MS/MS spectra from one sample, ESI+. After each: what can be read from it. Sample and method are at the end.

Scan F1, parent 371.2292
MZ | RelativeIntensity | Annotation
70.0661 | 8 | C4H8N+
72.0804 | 18 | C4H10N+
84.0799 | 13 | C5H10N+
86.0959 | 21 | C5H12N+
110.0710 | 31 | C5H8N3+
116.0706 | 100 | C5H10NO2+
120.0820 | 15 | 
127.0864 | 9 | C6H11N2O+
129.1019 | 48 | C6H13N2O+
141.0675 | 6 | 
152.0334 | 6 | C7H6NO3+
157.0994 | 21 | 
166.0821 | 6 | C4H12N3O4+
175.1189 | 10 | C6H15N4O2+
201.1192 | 8 | 
211.1429 | 7 | 
212.1172 | 7 | 
215.1411 | 11 | 
229.1416 | 6 | 
260.1987 | 7 | 
262.1158 | 7 | 
322.1832 | 7 | 
Result: C17H31N4O5+; most likely C17H30N4O5 as [M+H]+. No structure assigned. It comes off at 199 s.
Chance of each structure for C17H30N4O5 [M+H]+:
- CC(C)C(NC(=O)CN)C(=O)NC(C(=O)N1CCCC1C(=O)O)C(C)C (in silico) (0.18)
- something else (0.82)

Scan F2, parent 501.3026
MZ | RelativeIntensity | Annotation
84.0444 | 16 | C4H6NO+
86.0973 | 52 | C5H12N+
116.0703 | 36 | C5H10NO2+
154.0979 | 36 | C7H12N3O+
155.0815 | 66 | C7H11N2O2+
157.1348 | 38 | 
169.0990 | 16 | 
172.1088 | 64 | C7H14N3O2+
173.1108 | 17 | 
182.0928 | 62 | C8H12N3O2+
183.0784 | 23 | C11H9N3+•
185.1286 | 22 | C9H17N2O2+
200.1037 | 90 | C8H14N3O3+
211.1456 | 18 | 
226.1215 | 16 | C13H14N4+•
227.1055 | 16 | C13H13N3O+•
231.1689 | 19 | 
253.1297 | 62 | C11H17N4O3+
254.1166 | 40 | 
271.1411 | 100 | 
384.2287 | 21 | 
483.2979 | 19 | 
Result: C22H41N6O7+; most likely C22H40N6O7 as [M+H]+. No structure assigned. It comes off at 212 s.

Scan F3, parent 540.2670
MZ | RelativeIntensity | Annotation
86.0962 | 31 | C5H12N+
116.0717 | 12 | 
128.0694 | 13 | 
129.1031 | 14 | C6H13N2O+
136.0750 | 100 | C8H10NO+
143.1182 | 25 | C7H15N2O+
153.1028 | 12 | C8H13N2O+
171.1136 | 11 | C8H15N2O2+
173.0911 | 28 | 
189.0912 | 12 | C12H13O2+
210.0866 | 13 | C9H12N3O3+
223.1088 | 65 | 
224.1068 | 11 | C15H14NO+
228.0979 | 38 | C9H14N3O4+
229.1089 | 12 | C12H13N4O+
230.1118 | 10 | 
246.1099 | 11 | 
251.1053 | 13 | C15H13N3O+•
285.1545 | 9 | 
294.1061 | 16 | 
295.1657 | 30 | C15H23N2O4+
381.1747 | 10 | 
Result: C24H38N5O9+; most likely C24H37N5O9 as [M+H]+. No structure assigned. It comes off at 212 s.

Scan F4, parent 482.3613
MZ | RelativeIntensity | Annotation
86.0966 | 8 | 
98.9819 | 8 | 
104.1069 | 91 | C5H14NO+
105.1088 | 4 | 
109.1026 | 8 | 
125.0004 | 36 | C2H6O4P+
165.0907 | 35 | 
166.0605 | 9 | 
166.0947 | 9 | 
177.0914 | 6 | 
181.0255 | 32 | C5H10O5P+
184.0738 | 100 | C5H15NO4P+
185.0751 | 8 | 
189.0885 | 5 | 
192.1067 | 4 | 
205.1184 | 4 | 
217.1197 | 5 | 
231.1382 | 10 | 
240.1018 | 23 | 
425.3430 | 4 | 
480.3435 | 44 | 
482.3634 | 14 | precursor
Result: C24H52NO6P, [M+H]+: LPC O-16:0 or an isomer (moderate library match). It comes off at 423 s.

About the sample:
Sample origin: Acinonyx jubatus
MS platform: maXis
Study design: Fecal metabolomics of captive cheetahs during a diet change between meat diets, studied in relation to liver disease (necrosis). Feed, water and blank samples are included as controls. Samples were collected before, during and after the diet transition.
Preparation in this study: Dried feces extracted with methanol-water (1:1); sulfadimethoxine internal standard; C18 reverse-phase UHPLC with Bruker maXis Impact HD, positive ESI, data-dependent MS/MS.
Sample metadata: health: healthy; method: C18 positive ESI maXis; material: feces; treatment: diet change to new meat diet; time: DAY 5
Dataset: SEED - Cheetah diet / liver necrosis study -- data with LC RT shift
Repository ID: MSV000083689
